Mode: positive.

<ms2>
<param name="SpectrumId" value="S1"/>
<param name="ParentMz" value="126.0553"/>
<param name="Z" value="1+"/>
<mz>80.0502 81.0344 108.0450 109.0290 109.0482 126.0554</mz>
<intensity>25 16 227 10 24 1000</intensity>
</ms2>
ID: The ion is C6H8NO2+. (p = 1.00). Elutes at 18.7 min.
Assigned peaks: 80.0502 C5H6N+ (loss of CH2O2); 81.0344 C5H5O+ (loss of CH3NO); 108.0450 C6H6NO+ (loss of H2O); 109.0290 C6H5O2+ (loss of NH3); 126.0554 C6H8NO2+ precursor

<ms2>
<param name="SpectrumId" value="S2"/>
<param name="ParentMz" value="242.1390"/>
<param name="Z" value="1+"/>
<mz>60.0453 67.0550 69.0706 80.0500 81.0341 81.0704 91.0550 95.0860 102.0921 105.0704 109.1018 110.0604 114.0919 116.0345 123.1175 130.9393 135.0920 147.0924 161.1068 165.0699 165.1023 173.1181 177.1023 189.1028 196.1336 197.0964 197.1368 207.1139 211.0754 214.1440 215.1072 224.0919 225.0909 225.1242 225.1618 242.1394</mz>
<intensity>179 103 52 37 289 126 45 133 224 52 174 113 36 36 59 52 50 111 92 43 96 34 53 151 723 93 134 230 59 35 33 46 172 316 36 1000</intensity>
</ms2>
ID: The ion is C12H20NO4+. (p = 0.95). Elutes at 18.7 min.
Assigned peaks: 60.0453 C2H6NO+ (loss of C10H14O3); 67.0550 C5H7+ (loss of C7H13NO4); 69.0706 C5H9+ (loss of C7H11NO4); 80.0500 C5H6N+ (loss of C7H14O4); 81.0341 C5H5O+ (loss of C7H15NO3); 81.0704 C6H9+ (loss of C6H11NO4); 91.0550 C7H7+ (loss of C5H13NO4); 95.0860 C7H11+ (loss of C5H9NO4); 102.0921 C5H12NO+ (loss of C7H8O3); 105.0704 C8H9+ (loss of C4H11NO4); 109.1018 C8H13+ (loss of C4H7NO4); 110.0604 C6H8NO+ (loss of C6H12O3); 114.0919 C6H12NO+ (loss of C6H8O3); 116.0345 C4H6NO3+ (loss of C8H14O); 123.1175 C9H15+ (loss of C3H5NO4); 173.1181 C9H17O3+ (loss of C3H3NO); 196.1336 C11H18NO2+ (loss of CH2O2); 214.1440 C11H20NO3+ (loss of CO); 242.1394 C12H20NO4+ precursor

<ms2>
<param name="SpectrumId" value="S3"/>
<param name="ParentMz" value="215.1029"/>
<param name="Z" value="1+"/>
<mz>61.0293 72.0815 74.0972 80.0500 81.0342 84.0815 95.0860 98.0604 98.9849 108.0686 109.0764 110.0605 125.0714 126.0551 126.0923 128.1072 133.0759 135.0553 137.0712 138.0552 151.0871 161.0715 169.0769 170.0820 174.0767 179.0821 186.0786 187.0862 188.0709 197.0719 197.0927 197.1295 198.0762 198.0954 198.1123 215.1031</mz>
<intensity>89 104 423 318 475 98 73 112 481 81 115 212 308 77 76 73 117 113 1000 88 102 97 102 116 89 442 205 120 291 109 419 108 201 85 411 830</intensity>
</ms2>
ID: Likely formula C9H14N2O4 ([M+H]+, ion C9H15N2O4+). (p = 0.99). Elutes at 18.8 min.
Assigned peaks: 61.0293 C2H5O2+ (loss of C7H10N2O2); 72.0815 C4H10N+ (loss of C5H5NO4); 74.0972 C4H12N+ (loss of C5H3NO4); 80.0500 C5H6N+ (loss of C4H9NO4); 81.0342 C5H5O+ (loss of C4H10N2O3); 84.0815 C5H10N+ (loss of C4H5NO4); 95.0860 C7H11+ (loss of C2H4N2O4); 98.0604 C5H8NO+ (loss of C4H7NO3); 109.0764 C6H9N2+ (loss of C3H6O4); 110.0605 C6H8NO+ (loss of C3H7NO3); 125.0714 C6H9N2O+ (loss of C3H6O3); 126.0551 C6H8NO2+ (loss of C3H7NO2); 126.0923 C7H12NO+ (loss of C2H3NO3); 128.1072 C7H14NO+ (loss of C2HNO3); 133.0759 C8H9N2+ (loss of CH6O4); 135.0553 C7H7N2O+ (loss of C2H8O3); 137.0712 C7H9N2O+ (loss of C2H6O3); 138.0552 C7H8NO2+ (loss of C2H7NO2); 151.0871 C8H11N2O+ (loss of CH2O2 + H2O); 161.0715 C9H9N2O+ (loss of 3 H2O); 170.0820 C8H12NO3+ (loss of CH3NO); 174.0767 C7H12NO4+ (loss of C2H3N); 179.0821 C9H11N2O2+ (loss of 2 H2O); 197.0927 C9H13N2O3+ (loss of H2O); 198.0762 C9H12NO4+ (loss of NH3); 215.1031 C9H15N2O4+ precursor
Structure candidates for C9H14N2O4 [M+H]+, most likely first: 1-(5-methylpyrazin-2-yl)butane-1,2,3,4-tetrol, Cc1cnc(C(O)C(O)C(O)CO)cn1: 7%; 1-(6-methylpyrazin-2-yl)butane-1,2,3,4-tetrol, Cc1cncc(C(O)C(O)C(O)CO)n1: 7%; something else: 86%

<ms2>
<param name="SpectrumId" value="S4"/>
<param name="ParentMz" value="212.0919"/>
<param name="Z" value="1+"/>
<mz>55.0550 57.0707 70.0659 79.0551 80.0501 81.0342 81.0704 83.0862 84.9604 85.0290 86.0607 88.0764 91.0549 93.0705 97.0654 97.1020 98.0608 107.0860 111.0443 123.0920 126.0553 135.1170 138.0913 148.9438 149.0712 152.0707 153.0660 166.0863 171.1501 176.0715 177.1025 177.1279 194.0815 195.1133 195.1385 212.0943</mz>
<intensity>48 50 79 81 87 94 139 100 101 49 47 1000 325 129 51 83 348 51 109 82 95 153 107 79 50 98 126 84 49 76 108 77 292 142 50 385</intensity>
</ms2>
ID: The ion is C10H14NO4+. (p = 0.99). Elutes at 18.7 min.
Assigned peaks: 55.0550 C4H7+ (loss of C6H7NO4); 57.0707 C4H9+ (loss of C6H5NO4); 70.0659 C4H8N+ (loss of C6H6O4); 79.0551 C6H7+ (loss of C4H7NO4); 80.0501 C5H6N+ (loss of C5H8O4); 81.0342 C5H5O+ (loss of C5H9NO3); 81.0704 C6H9+ (loss of C4H5NO4); 83.0862 C6H11+ (loss of C4H3NO4); 85.0290 C4H5O2+ (loss of C6H9NO2); 86.0607 C4H8NO+ (loss of C6H6O3); 88.0764 C4H10NO+ (loss of C6H4O3); 91.0549 C7H7+ (loss of C3H7NO4); 93.0705 C7H9+ (loss of C3H5NO4); 97.0654 C6H9O+ (loss of C4H5NO3); 97.1020 C7H13+ (loss of C3HNO4); 98.0608 C5H8NO+ (loss of C5H6O3); 107.0860 C8H11+ (loss of C2H3NO4); 111.0443 C6H7O2+ (loss of C4H7NO2); 126.0553 C6H8NO2+ (loss of C4H6O2); 138.0913 C8H12NO+ (loss of C2H2O3); 152.0707 C8H10NO2+ (loss of C2H4O2); 166.0863 C9H12NO2+ (loss of CH2O2); 176.0715 C10H10NO2+ (loss of 2 H2O); 194.0815 C10H12NO3+ (loss of H2O); 212.0943 C10H14NO4+ precursor

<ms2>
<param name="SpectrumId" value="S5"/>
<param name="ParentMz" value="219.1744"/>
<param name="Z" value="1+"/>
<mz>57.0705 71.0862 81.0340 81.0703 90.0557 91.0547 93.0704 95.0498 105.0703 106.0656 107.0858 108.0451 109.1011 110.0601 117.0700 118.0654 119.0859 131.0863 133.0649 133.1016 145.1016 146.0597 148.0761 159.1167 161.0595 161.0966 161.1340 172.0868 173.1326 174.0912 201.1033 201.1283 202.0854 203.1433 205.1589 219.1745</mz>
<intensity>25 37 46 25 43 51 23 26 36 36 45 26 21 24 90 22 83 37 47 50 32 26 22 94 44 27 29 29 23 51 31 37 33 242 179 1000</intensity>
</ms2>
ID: The ion is C15H23O+. (p = 1.00). Elutes at 18.4 min.
Assigned peaks: 57.0705 C4H9+ (loss of C11H14O); 71.0862 C5H11+ (loss of C10H12O); 81.0340 C5H5O+ (loss of C10H18); 81.0703 C6H9+ (loss of C9H14O); 91.0547 C7H7+ (loss of C8H16O); 93.0704 C7H9+ (loss of C8H14O); 95.0498 C6H7O+ (loss of C9H16); 105.0703 C8H9+ (loss of C7H14O); 107.0858 C8H11+ (loss of C7H12O); 109.1011 C8H13+ (loss of C7H10O); 117.0700 C9H9+ (loss of C6H14O); 119.0859 C9H11+ (loss of C6H12O); 131.0863 C10H11+ (loss of C5H12O); 133.0649 C9H9O+ (loss of C6H14); 133.1016 C10H13+ (loss of C5H10O); 145.1016 C11H13+ (loss of C4H10O); 159.1167 C12H15+ (loss of C3H8O); 161.0966 C11H13O+ (loss of C4H10); 161.1340 C12H17+ (loss of C3H6O); 173.1326 C13H17+ (loss of C2H6O); 203.1433 C14H19O+ (loss of CH4); 205.1589 C14H21O+ (loss of CH2); 219.1745 C15H23O+ precursor
Structure candidates for C15H24O2 [M+H-H2O]+, most likely first: 3,5-Di-tert-butyl-4-hydroxybenzyl alcohol, CC(C)(C)c1cc(CO)cc(C(C)(C)C)c1O: 7%; 2,6-di-tert-butyl-4-methoxyphenol, COc1cc(C(C)(C)C)c(O)c(C(C)(C)C)c1: 4%; something else: 89%

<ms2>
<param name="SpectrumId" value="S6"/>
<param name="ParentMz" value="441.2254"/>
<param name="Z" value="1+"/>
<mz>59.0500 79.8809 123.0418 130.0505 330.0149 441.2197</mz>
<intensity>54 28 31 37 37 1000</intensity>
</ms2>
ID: No annotation. Elutes at 18.5 min.

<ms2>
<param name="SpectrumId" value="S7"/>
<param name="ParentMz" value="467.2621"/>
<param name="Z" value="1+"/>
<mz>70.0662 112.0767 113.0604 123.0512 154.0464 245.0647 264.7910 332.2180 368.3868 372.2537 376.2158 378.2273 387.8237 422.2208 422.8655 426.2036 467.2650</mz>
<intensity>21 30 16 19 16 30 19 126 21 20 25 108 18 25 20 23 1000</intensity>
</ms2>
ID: No annotation. Elutes at 18.6 min.

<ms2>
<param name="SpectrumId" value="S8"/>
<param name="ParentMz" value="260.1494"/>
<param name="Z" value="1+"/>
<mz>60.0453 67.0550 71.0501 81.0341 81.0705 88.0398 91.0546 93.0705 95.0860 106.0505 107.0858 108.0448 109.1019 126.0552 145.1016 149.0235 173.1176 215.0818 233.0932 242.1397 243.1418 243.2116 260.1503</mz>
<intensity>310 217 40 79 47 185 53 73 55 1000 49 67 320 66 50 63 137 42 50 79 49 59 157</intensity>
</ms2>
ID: Likely formula C12H21NO5 ([M+H]+, ion C12H22NO5+). (p = 0.97). Elutes at 18.7 min.
Assigned peaks: 60.0453 C2H6NO+; 67.0550 C5H7+ (loss of C7H15NO5); 71.0501 C4H7O+ (loss of C8H15NO4); 81.0341 C5H5O+ (loss of C7H17NO4); 81.0705 C6H9+ (loss of C6H13NO5); 88.0398 C3H6NO2+ (loss of C9H16O3); 91.0546 C7H7+ (loss of C5H15NO5); 93.0705 C7H9+ (loss of C5H13NO5); 95.0860 C7H11+ (loss of C5H11NO5); 106.0505 C3H8NO3+ (loss of C9H14O2); 107.0858 C8H11+ (loss of C4H11NO5); 108.0448 C6H6NO+ (loss of C6H16O4); 109.1019 C8H13+ (loss of C4H9NO5); 126.0552 C6H8NO2+ (loss of C6H14O3); 145.1016 C11H13+ (loss of CH9NO5); 173.1176 C9H17O3+ (loss of C3H5NO2); 242.1397 C12H20NO4+ (loss of H2O); 260.1503 C12H22NO5+ precursor

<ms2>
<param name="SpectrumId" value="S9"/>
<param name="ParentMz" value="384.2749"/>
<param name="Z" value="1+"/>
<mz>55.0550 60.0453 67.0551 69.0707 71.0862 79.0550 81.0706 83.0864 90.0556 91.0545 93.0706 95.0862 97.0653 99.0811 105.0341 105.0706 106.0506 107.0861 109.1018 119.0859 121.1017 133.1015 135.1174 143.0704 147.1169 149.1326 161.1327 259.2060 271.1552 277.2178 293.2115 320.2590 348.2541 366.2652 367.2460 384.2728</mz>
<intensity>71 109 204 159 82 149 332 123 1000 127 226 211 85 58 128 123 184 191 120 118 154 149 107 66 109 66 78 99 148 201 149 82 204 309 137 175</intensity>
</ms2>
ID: The ion is C21H38NO5+. Likely class: Carboxylic acids and derivatives. (p = 1.00). Elutes at 18.6 min.
Assigned peaks: 55.0550 C4H7+; 60.0453 C2H6NO+; 67.0551 C5H7+; 69.0707 C5H9+; 71.0862 C5H11+; 79.0550 C6H7+; 81.0706 C6H9+; 83.0864 C6H11+; 90.0556 C3H8NO2+; 91.0545 C7H7+; 93.0706 C7H9+; 95.0862 C7H11+; 97.0653 C6H9O+; 99.0811 C6H11O+; 105.0341 C7H5O+; 105.0706 C8H9+; 106.0506 C3H8NO3+; 107.0861 C8H11+; 109.1018 C8H13+; 119.0859 C9H11+; 121.1017 C9H13+; 133.1015 C10H13+; 135.1174 C10H15+; 143.0704 C7H11O3+; 147.1169 C11H15+; 149.1326 C11H17+; 161.1327 C12H17+; 259.2060 C18H27O+ (loss of C3H11NO4); 271.1552 C14H23O5+ (loss of C7H15N); 277.2178 C18H29O2+ (loss of C3H9NO3); 293.2115 C18H29O3+ (loss of C3H9NO2); 320.2590 C20H34NO2+ (loss of CH2O2 + H2O); 348.2541 C21H34NO3+ (loss of 2 H2O); 366.2652 C21H36NO4+ (loss of H2O); 384.2728 C21H38NO5+ precursor

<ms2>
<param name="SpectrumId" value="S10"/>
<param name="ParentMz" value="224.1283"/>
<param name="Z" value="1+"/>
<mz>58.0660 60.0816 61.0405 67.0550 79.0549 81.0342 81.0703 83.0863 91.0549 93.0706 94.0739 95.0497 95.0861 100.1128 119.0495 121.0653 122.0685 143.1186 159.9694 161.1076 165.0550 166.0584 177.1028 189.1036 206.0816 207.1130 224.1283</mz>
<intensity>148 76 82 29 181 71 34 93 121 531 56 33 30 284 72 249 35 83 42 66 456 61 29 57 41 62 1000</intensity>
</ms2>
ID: The ion is C12H18NO3+. (p = 1.00). Elutes at 18.5 min.
Assigned peaks: 58.0660 C3H8N+ (loss of C9H10O3); 60.0816 C3H10N+ (loss of C9H8O3); 67.0550 C5H7+ (loss of C7H11NO3); 79.0549 C6H7+ (loss of C6H11NO3); 81.0342 C5H5O+ (loss of C7H13NO2); 81.0703 C6H9+ (loss of C6H9NO3); 83.0863 C6H11+ (loss of C6H7NO3); 91.0549 C7H7+ (loss of C5H11NO3); 93.0706 C7H9+ (loss of C5H9NO3); 95.0497 C6H7O+ (loss of C6H11NO2); 95.0861 C7H11+ (loss of C5H7NO3); 100.1128 C6H14N+ (loss of C6H4O3); 119.0495 C8H7O+ (loss of C4H11NO2); 121.0653 C8H9O+ (loss of C4H9NO2); 165.0550 C9H9O3+ (loss of C3H9N); 224.1283 C12H18NO3+ precursor
Structure candidates for C12H18NO3 [M]+, most likely first: tyrosine betaine, C[N+](C)(C)C(Cc1ccc(O)cc1)C(=O)O: 10%; C[N+](C)(C)CC(OC(=O)O)c1ccccc1 (in silico): 5%; something else: 85%

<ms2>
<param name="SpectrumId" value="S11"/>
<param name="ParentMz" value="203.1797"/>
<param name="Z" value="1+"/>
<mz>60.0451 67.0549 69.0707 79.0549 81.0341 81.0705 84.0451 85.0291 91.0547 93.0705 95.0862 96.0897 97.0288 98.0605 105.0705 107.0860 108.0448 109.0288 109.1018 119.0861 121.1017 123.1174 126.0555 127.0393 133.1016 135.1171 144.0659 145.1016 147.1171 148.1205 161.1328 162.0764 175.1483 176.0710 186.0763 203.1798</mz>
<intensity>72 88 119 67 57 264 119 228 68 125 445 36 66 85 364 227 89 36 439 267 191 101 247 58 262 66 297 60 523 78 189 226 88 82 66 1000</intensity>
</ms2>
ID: The ion is C15H23+. (p = 1.00). Elutes at 18.5 min.
Assigned peaks: 67.0549 C5H7+ (loss of C10H16); 69.0707 C5H9+ (loss of C10H14); 79.0549 C6H7+ (loss of C9H16); 81.0705 C6H9+ (loss of C9H14); 91.0547 C7H7+ (loss of C8H16); 93.0705 C7H9+ (loss of C8H14); 95.0862 C7H11+ (loss of C8H12); 105.0705 C8H9+ (loss of C7H14); 107.0860 C8H11+ (loss of C7H12); 109.1018 C8H13+ (loss of C7H10); 119.0861 C9H11+ (loss of C6H12); 121.1017 C9H13+ (loss of C6H10); 123.1174 C9H15+ (loss of C6H8); 133.1016 C10H13+ (loss of C5H10); 135.1171 C10H15+ (loss of C5H8); 145.1016 C11H13+ (loss of C4H10); 147.1171 C11H15+ (loss of C4H8); 161.1328 C12H17+ (loss of C3H6); 175.1483 C13H19+ (loss of C2H4); 203.1798 C15H23+ precursor

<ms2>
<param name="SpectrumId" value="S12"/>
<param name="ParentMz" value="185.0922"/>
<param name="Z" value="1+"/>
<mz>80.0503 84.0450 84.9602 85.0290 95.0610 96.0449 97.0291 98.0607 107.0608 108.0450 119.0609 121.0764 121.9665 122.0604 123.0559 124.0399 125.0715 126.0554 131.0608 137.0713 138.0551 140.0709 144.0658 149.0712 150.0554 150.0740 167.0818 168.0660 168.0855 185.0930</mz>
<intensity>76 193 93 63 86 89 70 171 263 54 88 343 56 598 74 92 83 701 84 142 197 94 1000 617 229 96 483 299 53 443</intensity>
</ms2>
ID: The ion is C8H13N2O3+. (p = 0.99). Elutes at 18.4 min.
Assigned peaks: 80.0503 C5H6N+ (loss of C3H7NO3); 84.0450 C4H6NO+ (loss of C4H7NO2); 85.0290 C4H5O2+ (loss of C4H8N2O); 95.0610 C5H7N2+ (loss of C3H6O3); 96.0449 C5H6NO+ (loss of C3H7NO2); 97.0291 C5H5O2+ (loss of C3H8N2O); 98.0607 C5H8NO+ (loss of C3H5NO2); 107.0608 C6H7N2+ (loss of C2H6O3); 108.0450 C6H6NO+ (loss of C2H7NO2); 119.0609 C7H7N2+ (loss of CH6O3); 121.0764 C7H9N2+ (loss of CH2O2 + H2O); 122.0604 C7H8NO+ (loss of CH5NO2); 123.0559 C6H7N2O+ (loss of C2H6O2); 124.0399 C6H6NO2+ (loss of C2H7NO); 125.0715 C6H9N2O+ (loss of C2H4O2); 126.0554 C6H8NO2+ (loss of C2H5NO); 131.0608 C8H7N2+ (loss of 3 H2O); 137.0713 C7H9N2O+ (loss of CH4O2); 138.0551 C7H8NO2+ (loss of CH5NO); 140.0709 C7H10NO2+ (loss of CH3NO); 144.0658 C6H10NO3+ (loss of C2H3N); 149.0712 C8H9N2O+ (loss of 2 H2O); 150.0554 C8H8NO2+ (loss of H2O + NH3); 167.0818 C8H11N2O2+ (loss of H2O); 168.0660 C8H10NO3+ (loss of NH3); 185.0930 C8H13N2O3+ precursor

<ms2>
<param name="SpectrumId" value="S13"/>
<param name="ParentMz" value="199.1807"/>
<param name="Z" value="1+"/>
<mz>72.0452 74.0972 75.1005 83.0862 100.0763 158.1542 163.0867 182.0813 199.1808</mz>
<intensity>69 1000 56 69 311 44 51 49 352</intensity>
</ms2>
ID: Likely formula C11H22N2O ([M+H]+, ion C11H23N2O+). (p = 0.98). Elutes at 18.5 min.
Assigned peaks: 72.0452 C3H6NO+ (loss of C8H17N); 74.0972 C4H12N+ (loss of C7H11NO); 83.0862 C6H11+ (loss of C5H12N2O); 100.0763 C5H10NO+ (loss of C6H13N); 158.1542 C9H20NO+ (loss of C2H3N); 199.1808 C11H23N2O+ precursor
Structure candidates for C11H22N2O [M+H]+, most likely first: 3-cyclohexyl-1,1-diethylurea, CCN(CC)C(=O)NC1CCCCC1: 17%; 3-(cyclopentylmethyl)-1,1-diethylurea, CCN(CC)C(=O)NCC1CCCC1: 5%; something else: 78%

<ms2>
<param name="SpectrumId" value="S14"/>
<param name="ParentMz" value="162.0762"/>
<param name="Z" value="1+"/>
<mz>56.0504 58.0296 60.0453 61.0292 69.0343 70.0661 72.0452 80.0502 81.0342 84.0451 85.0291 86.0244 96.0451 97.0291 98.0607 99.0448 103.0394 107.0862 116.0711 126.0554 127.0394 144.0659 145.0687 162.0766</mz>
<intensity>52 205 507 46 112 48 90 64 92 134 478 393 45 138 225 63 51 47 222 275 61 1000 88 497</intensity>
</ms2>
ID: The ion is C6H12NO4+. (p = 1.00). Elutes at 18.5 min.
Assigned peaks: 56.0504 C3H6N+ (loss of C3H6O4); 58.0296 C2H4NO+ (loss of C4H8O3); 60.0453 C2H6NO+ (loss of C4H6O3); 61.0292 C2H5O2+ (loss of C4H7NO2); 69.0343 C4H5O+ (loss of C2H7NO3); 70.0661 C4H8N+ (loss of C2H4O4); 72.0452 C3H6NO+ (loss of C3H6O3); 80.0502 C5H6N+ (loss of CH6O4); 81.0342 C5H5O+ (loss of CH7NO3); 84.0451 C4H6NO+ (loss of C2H6O3); 85.0291 C4H5O2+ (loss of C2H7NO2); 86.0244 C3H4NO2+ (loss of C3H8O2); 96.0451 C5H6NO+ (loss of CH6O3); 97.0291 C5H5O2+ (loss of CH7NO2); 98.0607 C5H8NO+ (loss of CH2O2 + H2O); 99.0448 C5H7O2+ (loss of CH5NO2); 103.0394 C4H7O3+ (loss of C2H5NO); 116.0711 C5H10NO2+ (loss of CH2O2); 126.0554 C6H8NO2+ (loss of 2 H2O); 127.0394 C6H7O3+ (loss of H2O + NH3); 144.0659 C6H10NO3+ (loss of H2O); 162.0766 C6H12NO4+ precursor
Structure candidates, most likely first: 2-amino-3,4,5,6-tetrahydroxyhexanal, NC(C=O)C(O)C(O)C(O)CO as [M+H-H2O]+: 11%; Glucosamine, NC1C(O)OC(CO)C(O)C1O as [M+H-H2O]+: 5%; 3-amino-2,3-dideoxy-scyllo-inosose, NC1CC(=O)C(O)C(O)C1O as [M+H]+: 3%; something else: 81%

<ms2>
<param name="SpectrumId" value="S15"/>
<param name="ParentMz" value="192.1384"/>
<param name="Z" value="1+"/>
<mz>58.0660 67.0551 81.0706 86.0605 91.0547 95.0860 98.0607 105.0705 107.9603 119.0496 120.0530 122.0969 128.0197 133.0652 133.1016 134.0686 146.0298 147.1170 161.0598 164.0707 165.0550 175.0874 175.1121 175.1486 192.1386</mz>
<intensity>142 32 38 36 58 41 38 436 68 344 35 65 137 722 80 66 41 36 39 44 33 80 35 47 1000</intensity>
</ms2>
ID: The ion is C12H18NO+. (p = 0.99). Elutes at 18.5 min.
Assigned peaks: 58.0660 C3H8N+ (loss of C9H10O); 67.0551 C5H7+ (loss of C7H11NO); 81.0706 C6H9+ (loss of C6H9NO); 86.0605 C4H8NO+ (loss of C8H10); 91.0547 C7H7+ (loss of C5H11NO); 95.0860 C7H11+ (loss of C5H7NO); 98.0607 C5H8NO+ (loss of C7H10); 105.0705 C8H9+ (loss of C4H9NO); 119.0496 C8H7O+ (loss of C4H11N); 122.0969 C8H12N+ (loss of C4H6O); 133.0652 C9H9O+ (loss of C3H9N); 133.1016 C10H13+ (loss of C2H5NO); 147.1170 C11H15+ (loss of CH3NO); 175.1121 C12H15O+ (loss of NH3); 192.1386 C12H18NO+ precursor

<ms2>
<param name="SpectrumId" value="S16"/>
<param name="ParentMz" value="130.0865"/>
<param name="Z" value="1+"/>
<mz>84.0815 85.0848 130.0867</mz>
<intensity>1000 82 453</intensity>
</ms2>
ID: Likely formula C6H11NO2 ([M+H]+, ion C6H12NO2+). (p = 0.91). Elutes at 18.6 min.
Assigned peaks: 84.0815 C5H10N+ (loss of CH2O2); 130.0867 C6H12NO2+ precursor

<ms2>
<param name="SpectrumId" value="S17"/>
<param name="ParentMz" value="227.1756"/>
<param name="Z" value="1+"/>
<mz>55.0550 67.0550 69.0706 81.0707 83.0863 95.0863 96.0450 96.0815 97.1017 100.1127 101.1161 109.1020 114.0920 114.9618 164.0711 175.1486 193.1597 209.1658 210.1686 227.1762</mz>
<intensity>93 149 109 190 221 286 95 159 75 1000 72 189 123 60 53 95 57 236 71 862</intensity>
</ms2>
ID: Tentative composition C12H23N2O2+. (p = 0.89). Elutes at 18.8 min.
Assigned peaks: 55.0550 C4H7+ (loss of C8H16N2O2); 67.0550 C5H7+ (loss of C7H16N2O2); 69.0706 C5H9+ (loss of C7H14N2O2); 81.0707 C6H9+ (loss of C6H14N2O2); 83.0863 C6H11+ (loss of C6H12N2O2); 95.0863 C7H11+ (loss of C5H12N2O2); 96.0450 C5H6NO+ (loss of C7H17NO); 96.0815 C6H10N+ (loss of C6H13NO2); 97.1017 C7H13+ (loss of C5H10N2O2); 100.1127 C6H14N+ (loss of C6H9NO2); 109.1020 C8H13+ (loss of C4H10N2O2); 114.0920 C6H12NO+ (loss of C6H11NO); 209.1658 C12H21N2O+ (loss of H2O); 227.1762 C12H23N2O2+ precursor

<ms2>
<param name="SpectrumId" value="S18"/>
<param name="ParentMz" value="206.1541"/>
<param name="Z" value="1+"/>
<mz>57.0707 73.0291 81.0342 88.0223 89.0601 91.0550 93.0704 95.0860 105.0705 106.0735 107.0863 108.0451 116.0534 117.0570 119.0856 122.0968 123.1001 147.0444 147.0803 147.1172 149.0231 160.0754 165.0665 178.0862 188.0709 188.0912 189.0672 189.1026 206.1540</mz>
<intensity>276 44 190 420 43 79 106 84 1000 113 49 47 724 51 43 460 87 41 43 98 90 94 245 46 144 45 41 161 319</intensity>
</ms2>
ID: Likely formula C13H19NO ([M+H]+, ion C13H20NO+). (p = 0.99). Elutes at 18.4 min.
Assigned peaks: 57.0707 C4H9+ (loss of C9H11NO); 81.0342 C5H5O+ (loss of C8H15N); 91.0550 C7H7+ (loss of C6H13NO); 93.0704 C7H9+ (loss of C6H11NO); 95.0860 C7H11+ (loss of C6H9NO); 105.0705 C8H9+ (loss of C5H11NO); 107.0863 C8H11+ (loss of C5H9NO); 108.0451 C6H6NO+ (loss of C7H14); 119.0856 C9H11+ (loss of C4H9NO); 122.0968 C8H12N+ (loss of C5H8O); 147.0803 C10H11O+ (loss of C3H9N); 147.1172 C11H15+ (loss of C2H5NO); 206.1540 C13H20NO+ precursor

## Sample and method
Species: Cyrtopodium glutiniferum
MS platform: Q Exactive Plus
Preparation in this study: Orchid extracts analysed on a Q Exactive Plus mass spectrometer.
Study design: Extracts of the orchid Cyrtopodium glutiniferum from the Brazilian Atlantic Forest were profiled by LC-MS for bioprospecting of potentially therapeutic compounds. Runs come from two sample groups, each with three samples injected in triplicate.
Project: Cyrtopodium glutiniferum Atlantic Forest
